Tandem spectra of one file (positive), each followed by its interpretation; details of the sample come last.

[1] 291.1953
{[95.0860 100] <C7H11+ loss of C11H16O3>|[123.0806 81] <C8H11O+ loss of C10H16O2>|[79.0549 46] <C6H7+>|[81.0342 44] <C5H5O+>|[95.0496 43] <C6H7O+ loss of C12H20O2>|[67.0551 42] <C5H7+>|[81.0707 30] <C6H9+>|[69.0707 27] <C5H9+>|[93.0705 24] <C7H9+ loss of C11H18O3>|[151.1119 22] <C10H15O+ loss of C8H12O2>|[53.0395 18] <C4H5+>|[105.0702 16] <C8H9+ loss of C10H18O3>|[133.1012 16] <C10H13+ loss of C8H14O3>|[291.1959 15] <precursor>|[107.0857 12] <C8H11+ loss of C10H16O3>|[55.0550 11] <C4H7+>|[91.0548 10] <C7H7+>|[249.1857 8] <C16H25O2+ loss of C2H2O>|[83.0496 7] <C5H7O+>|[121.1015 7] <C9H13+ loss of C9H14O3>|[109.1015 6] <C8H13+ loss of C10H14O3>|[109.0652 6] <C7H9O+ loss of C11H18O2>|[55.0187 6] <C3H3O+>|[119.0859 5] <C9H11+ loss of C9H16O3>|[131.0863 4] <C10H11+ loss of C8H16O3>|[273.1852 4]|[135.1168 3]|[123.1167 3]|[57.0343 3]|[107.0499 3]|[135.0813 3]|[224.2308 3]|[157.1008 3]}
Ion formula C18H27O3+; adduct and structure open. CE 27.5.

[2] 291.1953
{[151.0753 100] <C9H11O2+ loss of C9H16O>|[81.0705 98] <C6H9+>|[95.0860 83] <C7H11+ loss of C11H16O3>|[207.1379 60] <C13H19O2+ loss of C5H8O>|[93.0704 57] <C7H9+ loss of C11H18O3>|[107.0858 56] <C8H11+ loss of C10H16O3>|[291.1955 54] <precursor>|[111.0807 45] <C7H11O+ loss of C11H16O2>|[119.0857 43] <C9H11+ loss of C9H16O3>|[79.0549 43] <C6H7+>|[109.1014 40] <C8H13+ loss of C10H14O3>|[69.0706 39] <C5H9+>|[121.1013 37] <C9H13+ loss of C9H14O3>|[123.0806 36] <C8H11O+ loss of C10H16O2>|[149.1326 36] <C11H17+ loss of C7H10O3>|[55.0551 36] <C4H7+>|[105.0702 34] <C8H9+ loss of C10H18O3>|[67.0551 33] <C5H7+>|[91.0547 30] <C7H7+>|[83.0861 28] <C6H11+>|[233.1535 27] <C15H21O2+ loss of C3H6O>|[189.1274 24] <C13H17O+ loss of C5H10O2>|[95.0497 23] <C6H7O+ loss of C12H20O2>|[133.1013 20] <C10H13+ loss of C8H14O3>|[273.1842 18] <C18H25O2+ loss of H2O>|[107.0495 18] <C7H7O+ loss of C11H20O2>|[145.1014 17] <C11H13+ loss of C7H14O3>|[147.1165 17] <C11H15+ loss of C7H12O3>|[135.1168 17] <C10H15+ loss of C8H12O3>|[197.1169 16] <C11H17O3+ loss of C7H10>|[109.0653 16] <C7H9O+ loss of C11H18O2>|[123.1167 15] <C9H15+ loss of C9H12O3>|[131.0855 14] <C10H11+ loss of C8H16O3>|[163.1479 14] <C12H19+ loss of C6H8O3>|[191.1435 14] <C13H19O+ loss of C5H8O2>|[147.0808 12] <C10H11O+ loss of C8H16O2>}
Ion formula C18H27O3+; adduct and structure open. CE 27.5.

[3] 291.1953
{[81.0706 100] <C6H9+>|[291.1954 96] <precursor>|[79.0550 74] <C6H7+>|[119.0858 56] <C9H11+ loss of C9H16O3>|[273.1852 53] <C18H25O2+ loss of H2O>|[91.0548 51] <C7H7+>|[105.0702 43] <C8H9+ loss of C10H18O3>|[117.0702 41] <C9H9+ loss of C9H18O3>|[93.0704 40] <C7H9+ loss of C11H18O3>|[147.0805 39] <C10H11O+ loss of C8H16O2>|[67.0550 39] <C5H7+>|[95.0497 38] <C6H7O+ loss of C12H20O2>|[55.0551 35] <C4H7+>|[145.1011 32] <C11H13+ loss of C7H14O3>|[121.0649 28] <C8H9O+ loss of C10H18O2>|[95.0860 27] <C7H11+ loss of C11H16O3>|[131.0856 25] <C10H11+ loss of C8H16O3>|[249.1487 22] <C15H21O3+ loss of C3H6>|[107.0857 22] <C8H11+ loss of C10H16O3>|[107.0495 22] <C7H7O+ loss of C11H20O2>|[55.0187 19] <C3H3O+>|[69.0706 17] <C5H9+>|[121.1013 16] <C9H13+ loss of C9H14O3>|[129.0696 16] <C10H9+ loss of C8H18O3>|[149.0962 16] <C10H13O+ loss of C8H14O2>|[97.1017 16] <C7H13+ loss of C11H14O3>|[83.0862 16] <C6H11+>|[135.0807 16] <C9H11O+ loss of C9H16O2>|[161.0963 15] <C11H13O+ loss of C7H14O2>|[109.0652 15] <C7H9O+ loss of C11H18O2>|[125.0959 14] <C8H13O+ loss of C10H14O2>|[123.0807 13] <C8H11O+ loss of C10H16O2>|[143.0853 12] <C11H11+ loss of C7H16O3>|[157.1010 12] <C12H13+ loss of C6H14O3>|[159.1170 11] <C12H15+ loss of C6H12O3>|[109.1016 11] <C8H13+ loss of C10H14O3>}
Ion formula C18H27O3+; adduct and structure open. CE 27.5.

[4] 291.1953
{[291.1956 100] <precursor>|[81.0706 98] <C6H9+>|[79.0549 69] <C6H7+>|[93.0705 50] <C7H9+ loss of C11H18O3>|[119.0859 48] <C9H11+ loss of C9H16O3>|[91.0548 45] <C7H7+>|[105.0704 44] <C8H9+ loss of C10H18O3>|[67.0550 44] <C5H7+>|[273.1848 44] <C18H25O2+ loss of H2O>|[55.0551 42] <C4H7+>|[107.0860 35] <C8H11+ loss of C10H16O3>|[95.0498 32] <C6H7O+ loss of C12H20O2>|[147.0805 31] <C10H11O+ loss of C8H16O2>|[117.0700 27] <C9H9+ loss of C9H18O3>|[121.0651 26] <C8H9O+ loss of C10H18O2>|[95.0860 24] <C7H11+ loss of C11H16O3>|[109.0654 24] <C7H9O+ loss of C11H18O2>|[131.0858 23] <C10H11+ loss of C8H16O3>|[121.1011 22] <C9H13+ loss of C9H14O3>|[145.1012 22] <C11H13+ loss of C7H14O3>|[149.0956 21] <C10H13O+ loss of C8H14O2>|[107.0499 20] <C7H7O+ loss of C11H20O2>|[135.0808 20] <C9H11O+ loss of C9H16O2>|[69.0706 19] <C5H9+>|[245.1906 19] <C17H25O+ loss of CH2O2>|[55.0187 18] <C3H3O+>|[159.1169 16] <C12H15+ loss of C6H12O3>|[109.1012 16] <C8H13+ loss of C10H14O3>|[97.1015 15] <C7H13+ loss of C11H14O3>|[163.1118 15] <C11H15O+ loss of C7H12O2>|[161.0964 15] <C11H13O+ loss of C7H14O2>|[125.0963 14] <C8H13O+ loss of C10H14O2>|[143.0855 14] <C11H11+ loss of C7H16O3>|[223.1332 13] <C13H19O3+ loss of C5H8>|[129.0700 13] <C10H9+ loss of C8H18O3>|[83.0860 12] <C6H11+>}
Ion formula C18H27O3+; adduct and structure open. CE 27.5.

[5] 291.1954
{[81.0706 100] <C6H9+>|[109.0652 71] <C7H9O+ loss of C11H18O2>|[79.0549 42] <C6H7+>|[291.1953 24] <precursor>|[91.0548 23] <C7H7+>|[93.0704 20] <C7H9+ loss of C11H18O3>|[67.0550 19] <C5H7+>|[119.0858 18] <C9H11+ loss of C9H16O3>|[105.0704 14] <C8H9+ loss of C10H18O3>|[117.0702 13] <C9H9+ loss of C9H18O3>|[55.0551 13] <C4H7+>|[273.1851 13] <C18H25O2+ loss of H2O>|[95.0497 12] <C6H7O+ loss of C12H20O2>|[107.0859 12] <C8H11+ loss of C10H16O3>|[145.1013 11] <C11H13+ loss of C7H14O3>|[107.0496 10] <C7H7O+ loss of C11H20O2>|[95.0862 10] <C7H11+ loss of C11H16O3>|[147.0805 9] <C10H11O+ loss of C8H16O2>|[161.0959 9] <C11H13O+ loss of C7H14O2>|[121.0648 8] <C8H9O+ loss of C10H18O2>|[135.0807 7] <C9H11O+ loss of C9H16O2>|[131.0858 7] <C10H11+ loss of C8H16O3>|[69.0707 7] <C5H9+>|[121.1013 7] <C9H13+ loss of C9H14O3>|[55.0188 7] <C3H3O+>|[83.0862 6] <C6H11+>|[53.0395 6] <C4H5+>|[149.0962 6] <C10H13O+ loss of C8H14O2>|[97.1015 5] <C7H13+ loss of C11H14O3>|[129.0705 5] <C10H9+ loss of C8H18O3>|[249.1484 5] <C15H21O3+ loss of C3H6>|[81.0343 5] <C5H5O+>|[71.0499 5] <C4H7O+>|[125.0964 5] <C8H13O+ loss of C10H14O2>|[143.0857 5] <C11H11+ loss of C7H16O3>|[163.1117 4] <C11H15O+ loss of C7H12O2>}
Ion formula C18H27O3+; adduct and structure open. CE 27.5.

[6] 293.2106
{[95.0497 100] <C6H7O+ loss of C12H22O2>|[111.0808 91] <C7H11O+ loss of C11H18O2>|[67.0551 86] <C5H7+>|[275.2006 83] <C18H27O2+ loss of H2O>|[81.0705 81] <C6H9+>|[293.2110 79] <precursor>|[79.0549 71] <C6H7+>|[55.0551 70] <C4H7+>|[55.0187 65] <C3H3O+>|[91.0548 62] <C7H7+>|[93.0703 61] <C7H9+>|[69.0707 57] <C5H9+>|[105.0703 54] <C8H9+ loss of C10H20O3>|[107.0859 52] <C8H11+ loss of C10H18O3>|[83.0862 51] <C6H11+>|[95.0862 50] <C7H11+ loss of C11H18O3>|[163.1120 44] <C11H15O+ loss of C7H14O2>|[109.1015 42] <C8H13+ loss of C10H16O3>|[119.0857 40] <C9H11+ loss of C9H18O3>|[149.0963 39] <C10H13O+ loss of C8H16O2>|[133.1013 39] <C10H13+ loss of C8H16O3>|[107.0496 35] <C7H7O+ loss of C11H22O2>|[121.1013 31] <C9H13+ loss of C9H16O3>|[131.0858 27] <C10H11+ loss of C8H18O3>|[145.1015 26] <C11H13+ loss of C7H16O3>|[97.0654 22] <C6H9O+ loss of C12H20O2>|[117.0702 21] <C9H9+ loss of C9H20O3>|[123.0808 19] <C8H11O+ loss of C10H18O2>|[137.0957 19] <C9H13O+ loss of C9H16O2>|[121.0653 18] <C8H9O+ loss of C10H20O2>|[109.0652 18] <C7H9O+ loss of C11H20O2>|[173.1327 17] <C13H17+ loss of C5H12O3>|[223.1328 16] <C13H19O3+ loss of C5H10>|[83.0498 16] <C5H7O+>|[159.1172 15] <C12H15+ loss of C6H14O3>|[147.1168 15] <C11H15+ loss of C7H14O3>}
Ion formula C18H29O3+; adduct and structure open. Likely class: Fatty Acyls. CE 27.5.

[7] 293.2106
{[95.0497 100] <C6H7O+ loss of C12H22O2>|[293.2110 43] <precursor>|[223.1327 31] <C13H19O3+ loss of C5H10>|[55.0551 25] <C4H7+>|[275.2008 23] <C18H27O2+ loss of H2O>|[163.1118 21] <C11H15O+ loss of C7H14O2>|[67.0550 19] <C5H7+>|[81.0705 19] <C6H9+>|[149.0962 16] <C10H13O+ loss of C8H16O2>|[79.0549 16] <C6H7+>|[93.0704 16] <C7H9+>|[83.0861 14] <C6H11+>|[91.0548 11] <C7H7+>|[69.0707 11] <C5H9+>|[107.0859 11] <C8H11+ loss of C10H18O3>|[145.1013 11] <C11H13+ loss of C7H16O3>|[95.0861 10] <C7H11+ loss of C11H18O3>|[105.0704 10] <C8H9+ loss of C10H20O3>|[107.0495 9] <C7H7O+ loss of C11H22O2>|[81.0342 9] <C5H5O+>|[119.0858 8] <C9H11+ loss of C9H18O3>|[55.0186 8] <C3H3O+>|[109.0652 7] <C7H9O+ loss of C11H20O2>|[121.1013 7] <C9H13+ loss of C9H16O3>|[121.0652 7] <C8H9O+ loss of C10H20O2>|[131.0854 6] <C10H11+ loss of C8H18O3>|[125.0964 5] <C8H13O+ loss of C10H16O2>|[123.0806 5] <C8H11O+ loss of C10H18O2>|[111.0809 5] <C7H11O+ loss of C11H18O2>|[97.1014 5] <C7H13+ loss of C11H16O3>|[117.0701 5] <C9H9+ loss of C9H20O3>|[133.1011 4] <C10H13+ loss of C8H16O3>|[83.0497 4] <C5H7O+>|[165.1273 4] <C11H17O+ loss of C7H12O2>|[159.1167 4] <C12H15+ loss of C6H14O3>|[135.0803 4]}
Ion formula C18H29O3+; adduct and structure open. CE 27.5.

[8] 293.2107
{[81.0705 100] <C6H9+>|[67.0551 83] <C5H7+>|[95.0861 72] <C7H11+ loss of C11H18O3>|[275.2007 61] <C18H27O2+ loss of H2O>|[93.0705 36] <C7H9+>|[95.0497 34] <C6H7O+ loss of C12H22O2>|[79.0549 33] <C6H7+>|[55.0551 33] <C4H7+>|[109.1015 31] <C8H13+ loss of C10H16O3>|[91.0547 26] <C7H7+>|[83.0863 26] <C6H11+>|[107.0859 25] <C8H11+ loss of C10H18O3>|[293.2111 24] <precursor>|[163.1119 23] <C11H15O+ loss of C7H14O2>|[105.0704 22] <C8H9+ loss of C10H20O3>|[149.0961 22] <C10H13O+ loss of C8H16O2>|[69.0707 20] <C5H9+>|[121.1014 19] <C9H13+ loss of C9H16O3>|[257.1897 19] <C18H25O+ loss of 2 H2O>|[119.0860 19] <C9H11+ loss of C9H18O3>|[145.1013 17] <C11H13+ loss of C7H16O3>|[147.1169 15] <C11H15+ loss of C7H14O3>|[131.0855 13] <C10H11+ loss of C8H18O3>|[135.1168 13] <C10H15+ loss of C8H14O3>|[133.1014 12] <C10H13+ loss of C8H16O3>|[173.1327 11] <C13H17+ loss of C5H12O3>|[97.0652 11] <C6H9O+ loss of C12H20O2>|[107.0494 11] <C7H7O+ loss of C11H22O2>|[117.0701 10] <C9H9+ loss of C9H20O3>|[239.1796 10] <C18H23+ loss of 3 H2O>|[55.0187 10] <C3H3O+>|[109.0648 10] <C7H9O+ loss of C11H20O2>|[123.0805 9] <C8H11O+ loss of C10H18O2>|[123.1175 9] <C9H15+ loss of C9H14O3>|[177.1276 9] <C12H17O+ loss of C6H12O2>|[135.0803 9] <C9H11O+ loss of C9H18O2>}
Ion formula C18H29O3+; adduct and structure open. Likely class: Fatty Acyls. CE 27.5.

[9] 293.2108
{[95.0495 100] <C6H7O+ loss of C12H22O2>|[293.2101 55] <precursor>|[55.0551 53] <C4H7+>|[149.0959 50] <C10H13O+ loss of C8H16O2>|[83.0862 50] <C6H11+>|[275.1998 49]|[81.0707 46] <C6H9+>|[79.0551 43] <C6H7+>|[67.0549 39] <C5H7+>|[163.1118 33] <C11H15O+ loss of C7H14O2>|[93.0703 30] <C7H9+>|[107.0496 30] <C7H7O+ loss of C11H22O2>|[91.0548 29] <C7H7+>|[81.0341 28] <C5H5O+>|[107.0861 28] <C8H11+ loss of C10H18O3>|[95.0860 23] <C7H11+ loss of C11H18O3>|[105.0704 23] <C8H9+ loss of C10H20O3>|[131.0854 22] <C10H11+ loss of C8H18O3>|[145.1011 20] <C11H13+ loss of C7H16O3>|[69.0706 20] <C5H9+>|[159.1167 16] <C12H15+ loss of C6H14O3>|[55.0186 16] <C3H3O+>|[121.1016 15] <C9H13+ loss of C9H16O3>|[97.1013 15] <C7H13+ loss of C11H16O3>|[257.1911 14] <C18H25O+ loss of 2 H2O>|[119.0857 14] <C9H11+ loss of C9H18O3>|[125.0964 12] <C8H13O+ loss of C10H16O2>|[117.0701 12] <C9H9+ loss of C9H20O3>|[223.1323 12] <C13H19O3+ loss of C5H10>|[123.0800 10] <C8H11O+ loss of C10H18O2>|[109.0651 10] <C7H9O+ loss of C11H20O2>|[65.0389 10] <C5H5+>|[76.8743 9]|[183.8445 8]}
Ion formula C18H29O3+; adduct and structure open. CE 27.5.

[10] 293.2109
{[137.0598 100] <C8H9O2+ loss of C10H20O>|[237.1119 29]|[95.0496 23] <C6H7O+ loss of C12H22O2>|[209.1172 22] <C12H17O3+ loss of C6H12>|[275.2008 17] <C18H27O2+ loss of H2O>|[149.0961 17] <C10H13O+ loss of C8H16O2>|[57.0707 17] <C4H9+>|[293.2120 16] <precursor>|[67.0551 14] <C5H7+>|[81.0705 14] <C6H9+>|[79.0549 14] <C6H7+>|[55.0551 13] <C4H7+>|[107.0859 11] <C8H11+ loss of C10H18O3>|[93.0703 10] <C7H9+>|[181.0495 10]|[91.0548 10] <C7H7+>|[95.0862 9] <C7H11+ loss of C11H18O3>|[163.1118 9] <C11H15O+ loss of C7H14O2>|[105.0705 8] <C8H9+ loss of C10H20O3>|[191.1068 8] <C12H15O2+ loss of C6H14O>|[223.1334 8] <C13H19O3+ loss of C5H10>|[122.0364 7]|[83.0863 7] <C6H11+>|[111.0444 7] <C6H7O2+ loss of C12H22O>|[69.0707 7] <C5H9+>|[109.1016 7] <C8H13+ loss of C10H16O3>|[107.0496 6] <C7H7O+ loss of C11H22O2>|[145.1012 6] <C11H13+ loss of C7H16O3>|[121.1014 6] <C9H13+ loss of C9H16O3>|[133.1012 5] <C10H13+ loss of C8H16O3>|[97.1019 5] <C7H13+ loss of C11H16O3>|[125.0960 5] <C8H13O+ loss of C10H16O2>|[55.0188 5] <C3H3O+>|[119.0862 5] <C9H11+ loss of C9H18O3>|[153.0545 5] <C8H9O3+ loss of C10H20>|[109.0651 5] <C7H9O+ loss of C11H20O2>}
Ion formula C18H29O3+; adduct and structure open. CE 27.5.

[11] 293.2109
{[275.2007 100] <C18H27O2+ loss of H2O>|[81.0705 33] <C6H9+>|[67.0551 32] <C5H7+>|[93.0704 30] <C7H9+>|[105.0703 27] <C8H9+ loss of C10H20O3>|[69.0706 25] <C5H9+>|[91.0547 24] <C7H7+>|[79.0549 21] <C6H7+>|[293.2102 20] <precursor>|[95.0860 20] <C7H11+ loss of C11H18O3>|[107.0860 17] <C8H11+ loss of C10H18O3>|[55.0551 16] <C4H7+>|[119.0856 15] <C9H11+ loss of C9H18O3>|[133.1012 15] <C10H13+ loss of C8H16O3>|[131.0859 14] <C10H11+ loss of C8H18O3>|[121.0652 14] <C8H9O+ loss of C10H20O2>|[257.1905 13] <C18H25O+ loss of 2 H2O>|[147.1168 13] <C11H15+ loss of C7H14O3>|[145.1012 12] <C11H13+ loss of C7H16O3>|[121.1014 10] <C9H13+ loss of C9H16O3>|[83.0498 9] <C5H7O+>|[109.1015 9] <C8H13+ loss of C10H16O3>|[109.0651 9] <C7H9O+ loss of C11H20O2>|[95.0498 8] <C6H7O+ loss of C12H22O2>|[123.0810 8] <C8H11O+ loss of C10H18O2>|[117.0701 7] <C9H9+ loss of C9H20O3>|[83.0861 7] <C6H11+>|[107.0495 7] <C7H7O+ loss of C11H22O2>|[135.1167 7] <C10H15+ loss of C8H14O3>|[151.1113 6] <C10H15O+ loss of C8H14O2>|[173.1328 6] <C13H17+ loss of C5H12O3>|[159.1169 6] <C12H15+ loss of C6H14O3>|[163.1122 5] <C11H15O+ loss of C7H14O2>|[149.0960 5] <C10H13O+ loss of C8H16O2>|[247.2057 5] <C17H27O+ loss of CH2O2>|[161.1328 5] <C12H17+ loss of C6H12O3>}
Likely formula C18H28O3 ([M+H]+, ion C18H29O3+). CE 27.5.

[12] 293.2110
{[81.0706 100] <C6H9+>|[275.2008 43] <C18H27O2+ loss of H2O>|[67.0550 39] <C5H7+>|[293.2112 38] <precursor>|[79.0549 37] <C6H7+>|[109.0652 37] <C7H9O+ loss of C11H20O2>|[105.0702 31] <C8H9+ loss of C10H20O3>|[93.0703 28] <C7H9+>|[95.0497 28] <C6H7O+ loss of C12H22O2>|[95.0861 26] <C7H11+ loss of C11H18O3>|[91.0547 24] <C7H7+>|[69.0706 23] <C5H9+>|[147.1170 21] <C11H15+ loss of C7H14O3>|[119.0857 21] <C9H11+ loss of C9H18O3>|[133.1014 19] <C10H13+ loss of C8H16O3>|[55.0551 18] <C4H7+>|[107.0859 18] <C8H11+ loss of C10H18O3>|[83.0863 17] <C6H11+>|[121.1014 16] <C9H13+ loss of C9H16O3>|[109.1018 16] <C8H13+ loss of C10H16O3>|[107.0496 15] <C7H7O+ loss of C11H22O2>|[145.1007 14] <C11H13+ loss of C7H16O3>|[131.0855 13] <C10H11+ loss of C8H18O3>|[81.0341 11] <C5H5O+>|[55.0186 10] <C3H3O+>|[123.0807 10] <C8H11O+ loss of C10H18O2>|[163.1116 9] <C11H15O+ loss of C7H14O2>|[159.1173 9] <C12H15+ loss of C6H14O3>|[149.0962 7] <C10H13O+ loss of C8H16O2>|[117.0699 7] <C9H9+ loss of C9H20O3>|[111.0807 7] <C7H11O+ loss of C11H18O2>|[71.0340 6]|[135.1166 6] <C10H15+ loss of C8H14O3>|[257.1907 6] <C18H25O+ loss of 2 H2O>|[135.0808 6] <C9H11O+ loss of C9H18O2>|[83.0498 6] <C5H7O+>}
Ion formula C18H29O3+; adduct and structure open. CE 27.5.

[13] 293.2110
{[95.0497 100] <C6H7O+ loss of C12H22O2>|[293.2108 35] <precursor>|[223.1328 26] <C13H19O3+ loss of C5H10>|[55.0551 25] <C4H7+>|[163.1118 22] <C11H15O+ loss of C7H14O2>|[67.0551 21] <C5H7+>|[275.2005 21] <C18H27O2+ loss of H2O>|[81.0705 18] <C6H9+>|[79.0549 18] <C6H7+>|[93.0704 16] <C7H9+>|[149.0961 14] <C10H13O+ loss of C8H16O2>|[91.0548 13] <C7H7+>|[95.0860 13] <C7H11+ loss of C11H18O3>|[83.0861 12] <C6H11+>|[107.0859 11] <C8H11+ loss of C10H18O3>|[107.0495 11] <C7H7O+ loss of C11H22O2>|[55.0187 10] <C3H3O+>|[119.0858 10] <C9H11+ loss of C9H18O3>|[69.0706 9] <C5H9+>|[105.0702 9] <C8H9+ loss of C10H20O3>|[111.0807 9] <C7H11O+ loss of C11H18O2>|[145.1016 9] <C11H13+ loss of C7H16O3>|[97.1020 7] <C7H13+ loss of C11H16O3>|[109.0652 7] <C7H9O+ loss of C11H20O2>|[121.0648 7] <C8H9O+ loss of C10H20O2>|[133.1013 7] <C10H13+ loss of C8H16O3>|[81.0342 6] <C5H5O+>|[125.0964 6] <C8H13O+ loss of C10H16O2>|[83.0499 5] <C5H7O+>|[121.1015 5] <C9H13+ loss of C9H16O3>|[131.0856 5] <C10H11+ loss of C8H18O3>|[135.1171 5] <C10H15+ loss of C8H14O3>|[123.0808 5] <C8H11O+ loss of C10H18O2>|[117.0702 5] <C9H9+ loss of C9H20O3>|[109.1017 4] <C8H13+ loss of C10H16O3>|[97.0653 4]}
Ion formula C18H29O3+; adduct and structure open. CE 27.5.

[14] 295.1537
{[295.1533 100] <precursor>|[81.0705 73] <C6H9+>|[91.0547 73] <C7H7+>|[79.0548 66] <C6H7+>|[67.0550 62] <C5H7+>|[105.0703 60] <C8H9+ loss of C8H14O5>|[85.0655 52] <C5H9O+>|[69.0342 48] <C4H5O+>|[109.0650 47] <C7H9O+ loss of C9H14O4>|[93.0704 42] <C7H9+>|[119.0854 34] <C9H11+ loss of C7H12O5>|[81.0341 34] <C5H5O+>|[129.0699 32] <C10H9+ loss of C6H14O5>|[95.0494 31] <C6H7O+>|[131.0851 30] <C10H11+ loss of C6H12O5>|[121.0648 29] <C8H9O+ loss of C8H14O4>|[277.1429 29] <C16H21O4+ loss of H2O>|[83.0500 28] <C5H7O+>|[117.0702 28] <C9H9+ loss of C7H14O5>|[107.0860 26] <C8H11+ loss of C8H12O5>|[97.0288 25] <C5H5O2+ loss of C11H18O3>|[109.0287 25] <C6H5O2+ loss of C10H18O3>|[55.0550 23] <C4H7+>|[133.1012 23] <C10H13+ loss of C6H10O5>|[57.0342 23] <C3H5O+>|[205.1227 22] <C13H17O2+ loss of C3H6O3>|[69.0706 22] <C5H9+>|[133.0650 22] <C9H9O+ loss of C7H14O4>|[259.1334 22] <C16H19O3+ loss of 2 H2O>|[143.0857 21] <C11H11+ loss of C5H12O5>|[145.0650 21] <C10H9O+ loss of C6H14O4>|[147.0806 21] <C10H11O+ loss of C6H12O4>|[161.0961 20] <C11H13O+ loss of C5H10O4>|[71.0499 20] <C4H7O+>|[235.1332 19] <C14H19O3+ loss of C2H4O2>|[55.0186 19] <C3H3O+>}
Ion formula C16H23O5+; adduct and structure open. CE 27.5.

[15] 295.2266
{[277.2161 100] <C18H29O2+ loss of H2O>|[295.2266 96] <precursor>|[81.0705 92] <C6H9+>|[93.0704 84] <C7H9+>|[67.0550 73] <C5H7+>|[55.0551 66] <C4H7+>|[95.0860 63] <C7H11+>|[79.0549 57] <C6H7+>|[69.0706 52] <C5H9+>|[91.0548 46] <C7H7+>|[111.0807 43] <C7H11O+ loss of C11H20O2>|[105.0703 41] <C8H9+ loss of C10H22O3>|[95.0494 40] <C6H7O+>|[165.1276 38] <C11H17O+ loss of C7H14O2>|[107.0860 36] <C8H11+ loss of C10H20O3>|[133.1013 34] <C10H13+ loss of C8H18O3>|[83.0861 33] <C6H11+>|[55.0187 33] <C3H3O+>|[83.0498 24] <C5H7O+>|[121.1014 24] <C9H13+ loss of C9H18O3>|[119.0857 21] <C9H11+ loss of C9H20O3>|[81.0341 20] <C5H5O+>|[109.1014 20] <C8H13+ loss of C10H18O3>|[147.1168 19] <C11H15+ loss of C7H16O3>|[57.0706 17] <C4H9+>|[97.1015 16] <C7H13+ loss of C11H18O3>|[97.0653 16] <C6H9O+ loss of C12H22O2>|[149.0963 15] <C10H13O+ loss of C8H18O2>|[113.0963 15] <C7H13O+ loss of C11H18O2>|[131.0855 15] <C10H11+ loss of C8H20O3>|[85.1017 14] <C6H13+>|[265.1227 14]|[71.0863 13] <C5H11+>|[109.0650 12] <C7H9O+ loss of C11H22O2>|[135.1165 12] <C10H15+ loss of C8H16O3>|[71.0499 11] <C4H7O+>}
Ion formula C18H31O3+; adduct and structure open. CE 27.5.

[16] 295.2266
{[295.2271 100] <precursor>|[67.0550 68] <C5H7+>|[277.2166 66] <C18H29O2+ loss of H2O>|[165.1275 62] <C11H17O+ loss of C7H14O2>|[113.0963 52] <C7H13O+ loss of C11H18O2>|[81.0705 51] <C6H9+>|[85.1018 50] <C6H13+>|[55.0551 35] <C4H7+>|[93.0703 33] <C7H9+>|[79.0549 29] <C6H7+>|[91.0548 27] <C7H7+>|[69.0705 26] <C5H9+>|[95.0496 26] <C6H7O+>|[57.0706 25] <C4H9+>|[95.0859 25] <C7H11+>|[81.0340 25] <C5H5O+>|[105.0703 21] <C8H9+ loss of C10H22O3>|[83.0498 17] <C5H7O+>|[107.0859 16] <C8H11+ loss of C10H20O3>|[83.0863 15] <C6H11+>|[107.0496 13] <C7H7O+ loss of C11H24O2>|[97.1018 13] <C7H13+ loss of C11H18O3>|[109.1014 11] <C8H13+ loss of C10H18O3>|[121.1014 10] <C9H13+ loss of C9H18O3>|[265.1220 9]|[147.1165 9] <C11H15+ loss of C7H16O3>|[149.0963 9] <C10H13O+ loss of C8H18O2>|[133.1007 9] <C10H13+ loss of C8H18O3>|[144.8358 9]|[53.0394 8] <C4H5+>|[111.0804 7] <C7H11O+ loss of C11H20O2>|[97.0656 7] <C6H9O+ loss of C12H22O2>|[121.0236 7]|[171.8455 6]|[135.1172 6] <C10H15+ loss of C8H16O3>|[71.0862 6] <C5H11+>}
Ion formula C18H31O3+; adduct and structure open. CE 27.5.
Candidates for C18H30O3 [M+H]+, with the chance of each: 8-(5-hexylfuran-2-yl)octanoic acid, CCCCCCc1ccc(CCCCCCCC(=O)O)o1, p=23%; something else, p=77%

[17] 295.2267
{[295.2267 100] <precursor>|[277.2162 62] <C18H29O2+ loss of H2O>|[165.1275 41] <C11H17O+ loss of C7H14O2>|[81.0706 33] <C6H9+>|[67.0550 32] <C5H7+>|[55.0551 28] <C4H7+>|[95.0496 27] <C6H7O+>|[81.0342 27] <C5H5O+>|[113.0964 24] <C7H13O+ loss of C11H18O2>|[79.0550 23] <C6H7+>|[93.0704 22] <C7H9+>|[85.1017 21] <C6H13+>|[95.0860 20] <C7H11+>|[69.0707 20] <C5H9+>|[91.0548 15] <C7H7+>|[107.0858 14] <C8H11+ loss of C10H20O3>|[83.0498 14] <C5H7O+>|[105.0703 12] <C8H9+ loss of C10H22O3>|[151.1119 12] <C10H15O+ loss of C8H16O2>|[57.0708 11] <C4H9+>|[83.0861 11] <C6H11+>|[109.1015 11] <C8H13+ loss of C10H18O3>|[53.0394 8] <C4H5+>|[125.0962 8] <C8H13O+ loss of C10H18O2>|[109.0653 7] <C7H9O+ loss of C11H22O2>|[119.0858 7] <C9H11+ loss of C9H20O3>|[147.1166 6] <C11H15+ loss of C7H16O3>|[121.1012 6] <C9H13+ loss of C9H18O3>|[97.1015 6] <C7H13+ loss of C11H18O3>|[133.1011 6] <C10H13+ loss of C8H18O3>|[97.0653 5] <C6H9O+ loss of C12H22O2>|[57.0344 5] <C3H5O+>|[55.0186 4] <C3H3O+>|[179.1423 4] <C12H19O+ loss of C6H12O2>|[131.0858 4] <C10H11+ loss of C8H20O3>|[149.0963 4] <C10H13O+ loss of C8H18O2>}
Ion formula C18H31O3+; adduct and structure open. CE 27.5.

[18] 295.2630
{[69.0706 100] <C5H9+>|[81.0705 29] <C6H9+>|[111.1171 26] <C8H15+ loss of C11H20O2>|[109.1015 23] <C8H13+ loss of C11H22O2>|[139.1118 17] <C9H15O+ loss of C10H20O>|[95.0860 14] <C7H11+>|[67.0550 14] <C5H7+>|[55.0551 13] <C4H7+>|[295.2628 13] <precursor>|[123.1171 12] <C9H15+ loss of C10H20O2>|[83.0861 9] <C6H11+>|[93.0704 8] <C7H9+>|[121.1014 7] <C9H13+ loss of C10H22O2>|[107.0857 6] <C8H11+ loss of C11H24O2>|[57.0707 4] <C4H9+>|[79.0548 4] <C6H7+>|[97.1016 4]|[97.0652 4]|[105.0702 3]|[135.1168 3]|[277.2542 2]|[85.0655 2]|[137.1320 2]|[149.1328 2]|[99.0810 2]|[127.1121 2]|[129.1278 2]}
Ion formula C19H35O2+; adduct and structure open. CE 27.5.

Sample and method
Study organism: Triadica sebifera
Mass spectrometer: Q Exactive
Study: Reference metabolome of Triadica sebifera, several tissues, redundant spectra removed
